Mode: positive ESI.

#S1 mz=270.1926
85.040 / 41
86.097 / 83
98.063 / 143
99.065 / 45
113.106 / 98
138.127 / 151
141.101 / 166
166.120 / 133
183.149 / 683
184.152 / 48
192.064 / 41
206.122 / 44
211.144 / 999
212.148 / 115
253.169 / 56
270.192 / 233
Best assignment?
C12H24N5O2+; most likely C12H23N5O2 as [M+H]+. No structure assigned. Likely class: Carboxylic acids and derivatives. Eluted at 0.9 min.
Chance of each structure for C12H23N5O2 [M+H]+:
  cyclo(L-Leu-Arg), CC(C)CC1NC(=O)C(CCCNC(=N)N)NC1=O (43%)
  CCC(C)C1NC(=O)C(CCCNC(=N)N)NC1=O (in silico) (6%)
  other (51%)
Annotated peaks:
  m/z 270.192 C12H24N5O2+ precursor
  m/z 211.144 C11H19N2O2+ (CH5N3 lost)
  m/z 183.149 C10H19N2O+ (C2H5N3O lost)
  m/z 166.120 C8H14N4+•
  m/z 138.127 C9H16N+
  m/z 113.106 C6H13N2+
  m/z 86.097 C5H12N+
  m/z 85.040 C3H5N2O+

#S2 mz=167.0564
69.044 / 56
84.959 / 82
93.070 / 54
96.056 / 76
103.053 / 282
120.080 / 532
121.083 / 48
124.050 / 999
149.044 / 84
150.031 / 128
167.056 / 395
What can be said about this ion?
C6H7N4O2+; most likely C6H6N4O2 as [M+H]+. No structure assigned. Likely class: Imidazopyrimidines. Eluted at 0.5 min.
Chance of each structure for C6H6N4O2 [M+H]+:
  7-methylxanthine, Cn1cnc2nc(O)nc(O)c21 (48%)
  3-Methylxanthine, Cn1c(=O)[nH]c(=O)c2[nH]cnc21 (7%)
  9-Methylxanthine, Cn1cnc2c(=O)[nH]c(=O)[nH]c21 (4%)
  other (41%)
Annotated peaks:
  m/z 167.056 C6H7N4O2+ precursor
  m/z 149.044 C6H5N4O+ (H2O lost)
  m/z 124.050 C5H6N3O+ (HNCO lost)
  m/z 96.056 C4H6N3+ (C2HNO2 lost)
  m/z 69.044 C3H5N2+ (C3H2N2O2 lost)

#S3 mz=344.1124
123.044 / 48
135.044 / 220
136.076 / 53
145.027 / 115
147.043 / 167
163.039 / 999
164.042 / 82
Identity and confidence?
Ion formula C18H18NO6+; adduct and structure open. Eluted at 3.8 min.
Annotated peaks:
  m/z 163.039 C9H7O3+
  m/z 147.043 C9H7O2+
  m/z 135.044 C8H7O2+
  m/z 123.044 C7H7O2+

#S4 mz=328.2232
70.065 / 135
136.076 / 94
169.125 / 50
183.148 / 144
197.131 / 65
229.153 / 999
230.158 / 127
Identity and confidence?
C16H30N3O4+; most likely C16H29N3O4 as [M+H]+. No structure assigned. Likely class: Carboxylic acids and derivatives. Eluted at 3.0 min.
Chance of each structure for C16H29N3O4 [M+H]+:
  Diprotin B, CC(C)CC(NC(=O)C1CCCN1C(=O)C(N)C(C)C)C(=O)O (50%)
  CCC(C)C(NC(=O)C1CCCN1C(=O)C(N)C(C)C)C(=O)O (31%)
  other (19%)
Annotated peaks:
  m/z 229.153 C11H21N2O3+ (C5H9NO lost)
  m/z 197.131 C15H17+
  m/z 183.148 C10H19N2O+
  m/z 136.076 C8H10NO+
  m/z 70.065 C4H8N+

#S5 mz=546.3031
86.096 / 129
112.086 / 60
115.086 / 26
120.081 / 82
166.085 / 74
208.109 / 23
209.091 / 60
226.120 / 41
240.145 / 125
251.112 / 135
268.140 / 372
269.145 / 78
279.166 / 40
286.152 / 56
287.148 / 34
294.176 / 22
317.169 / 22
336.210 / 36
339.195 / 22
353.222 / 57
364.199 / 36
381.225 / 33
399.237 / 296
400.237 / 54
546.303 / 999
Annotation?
C26H40N7O6+; most likely C26H39N7O6 as [M+H]+. No structure assigned. Likely class: Polypeptides. Eluted at 3.8 min.
Chance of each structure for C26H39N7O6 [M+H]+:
  CC(C)CC(NC(=O)C(CCCNC(=N)N)NC(=O)C1CCC(=O)N1)C(=O)NC(Cc1ccccc1)C(=O)O (in silico) (9%)
  CCC(C)C(NC(=O)C(CCCNC(=N)N)NC(=O)C1CCC(=O)N1)C(=O)NC(Cc1ccccc1)C(=O)O (in silico) (8%)
  other (83%)
Annotated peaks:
  m/z 546.303 C26H40N7O6+ precursor
  m/z 399.237 C22H31N4O3+
  m/z 353.222 C22H29N2O2+
  m/z 294.176 C10H24N5O5+
  m/z 279.166 C10H23N4O5+
  m/z 268.140 C11H18N5O3+
  m/z 240.145 C10H18N5O2+
  m/z 209.091 C10H13N2O3+
  m/z 166.085 C9H12NO2+
  m/z 120.081 C8H10N+
  m/z 115.086 C5H11N2O+
  m/z 112.086 C5H10N3+
  m/z 86.096 C5H12N+

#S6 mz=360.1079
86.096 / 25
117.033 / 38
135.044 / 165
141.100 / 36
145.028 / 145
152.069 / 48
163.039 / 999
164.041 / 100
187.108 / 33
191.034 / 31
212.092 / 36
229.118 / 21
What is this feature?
Ion formula C18H18NO7+; adduct and structure open. Likely class: Carboxylic acids and derivatives. Eluted at 3.5 min.
Annotated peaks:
  m/z 163.039 C9H7O3+
  m/z 152.069 C8H10NO2+
  m/z 145.028 C9H5O2+
  m/z 135.044 C8H7O2+

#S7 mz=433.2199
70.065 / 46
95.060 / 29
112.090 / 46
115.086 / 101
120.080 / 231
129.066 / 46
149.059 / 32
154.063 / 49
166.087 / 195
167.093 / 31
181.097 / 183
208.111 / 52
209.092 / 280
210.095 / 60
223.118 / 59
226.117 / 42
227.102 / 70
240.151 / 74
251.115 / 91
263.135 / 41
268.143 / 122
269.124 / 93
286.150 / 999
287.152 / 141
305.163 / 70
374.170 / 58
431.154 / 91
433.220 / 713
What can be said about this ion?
C20H29N6O5+; most likely C20H28N6O5 as [M+H]+. No structure assigned. Likely class: Polypeptides. Eluted at 2.9 min.
Chance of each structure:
  N=C(N)NCCCC(NC(=O)C1CCC(=O)N1)C(=O)NC(Cc1ccccc1)C(=O)O as [M+H]+ (in silico) (14%)
  Glu-Arg-Phe, NC(N)=NCCCC(NC(=O)C(N)CCC(=O)O)C(=O)NC(Cc1ccccc1)C(=O)O as [M+H-H2O]+ (4%)
  other (82%)
Annotated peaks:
  m/z 433.220 C20H29N6O5+ precursor
  m/z 374.170 C19H24N3O5+ (CH5N3 lost)
  m/z 286.150 C11H20N5O4+
  m/z 269.124 C11H17N4O4+
  m/z 268.143 C16H18N3O+
  m/z 263.135 C9H19N4O5+
  m/z 223.118 C10H15N4O2+
  m/z 209.092 C10H13N2O3+
  m/z 208.111 C15H14N+
  m/z 181.097 C9H13N2O2+
  m/z 129.066 C5H9N2O2+
  m/z 120.080 C8H10N+
  m/z 115.086 C5H11N2O+
  m/z 70.065 C4H8N+

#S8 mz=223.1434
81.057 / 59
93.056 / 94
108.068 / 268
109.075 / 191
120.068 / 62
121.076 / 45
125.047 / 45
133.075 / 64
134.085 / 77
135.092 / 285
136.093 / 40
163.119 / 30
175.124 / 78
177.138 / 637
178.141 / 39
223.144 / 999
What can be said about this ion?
Ion formula C12H19N2O2+; adduct and structure open. Likely class: Carboxylic acids and derivatives. Eluted at 3.4 min.
Annotated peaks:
  m/z 223.144 C12H19N2O2+ precursor
  m/z 177.138 C11H17N2+ (CH2O2 lost)
  m/z 135.092 C8H11N2+ (C4H8O2 lost)
  m/z 133.075 C8H9N2+ (C4H10O2 lost)
  m/z 121.076 C7H9N2+
  m/z 109.075 C6H9N2+
  m/z 108.068 C6H8N2+•
  m/z 93.056 C6H7N+•

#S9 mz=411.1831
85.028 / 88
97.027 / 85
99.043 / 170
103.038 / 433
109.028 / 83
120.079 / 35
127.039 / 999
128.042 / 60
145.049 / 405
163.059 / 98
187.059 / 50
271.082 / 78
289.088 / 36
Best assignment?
C17H31O11+; most likely C17H30O11 as [M+H]+. No structure assigned. Likely class: Saccharolipids. Eluted at 3.0 min.
Chance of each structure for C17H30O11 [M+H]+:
  CC(O)CC(C)OC1OC(COC(=O)CC(C)(O)CC(=O)O)C(O)C(O)C1O (in silico) (13%)
  other (87%)
Annotated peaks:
  m/z 187.059 C8H11O5+
  m/z 163.059 C6H11O5+
  m/z 145.049 C6H9O4+
  m/z 127.039 C6H7O3+
  m/z 109.028 C6H5O2+
  m/z 103.038 C4H7O3+
  m/z 99.043 C5H7O2+
  m/z 85.028 C4H5O2+

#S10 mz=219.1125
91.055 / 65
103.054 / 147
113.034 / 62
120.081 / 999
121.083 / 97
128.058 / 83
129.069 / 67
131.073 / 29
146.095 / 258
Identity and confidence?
C12H15N2O2+; most likely C12H14N2O2 as [M+H]+. No structure assigned. Likely class: Carboxylic acids and derivatives. Eluted at 2.9 min.
Chance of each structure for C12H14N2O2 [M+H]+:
  Cyclo(L-Phe-Ala), CC1NC(=O)C(Cc2ccccc2)NC1=O (45%)
  other (55%)
Annotated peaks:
  m/z 146.095 C10H12N+ (C2H3NO2 lost)
  m/z 129.069 C10H9+ (C2H6N2O2 lost)
  m/z 120.081 C8H10N+ (C4H5NO2 lost)
  m/z 113.034 C4H5N2O2+
  m/z 103.054 C8H7+

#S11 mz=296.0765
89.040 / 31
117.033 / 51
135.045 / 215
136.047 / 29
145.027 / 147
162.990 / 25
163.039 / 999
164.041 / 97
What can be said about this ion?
Ion formula C13H14NO7+; adduct and structure open. Likely class: Carboxylic acids and derivatives. Eluted at 1.3 min.
Annotated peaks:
  m/z 163.039 C9H7O3+
  m/z 145.027 C9H5O2+
  m/z 117.033 C8H5O+

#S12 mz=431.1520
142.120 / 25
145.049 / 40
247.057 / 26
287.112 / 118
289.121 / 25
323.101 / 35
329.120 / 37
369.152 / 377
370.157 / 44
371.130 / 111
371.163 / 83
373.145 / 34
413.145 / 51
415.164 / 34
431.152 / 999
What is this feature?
C17H28NaO11+; most likely C17H28O11 as [M+Na]+. No structure assigned. Likely class: Saccharolipids. Eluted at 3.0 min.
Annotated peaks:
  m/z 431.152 C17H28NaO11+ precursor
  m/z 373.145 C15H26NaO9+ (C2H2O2 lost)
  m/z 371.130 C15H24NaO9+ (C2H4O2 lost)
  m/z 369.152 C16H26NaO8+ (CH2O3 lost)
  m/z 287.112 C13H19O7+
  m/z 145.049 C6H9O4+

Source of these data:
Source given for the study: food metagenome
Acquired on: maXis
Extract: ethanol
Method: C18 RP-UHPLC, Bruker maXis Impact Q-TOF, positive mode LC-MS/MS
Material: food and beverage
Dataset: Global Foodomics dataset 3500
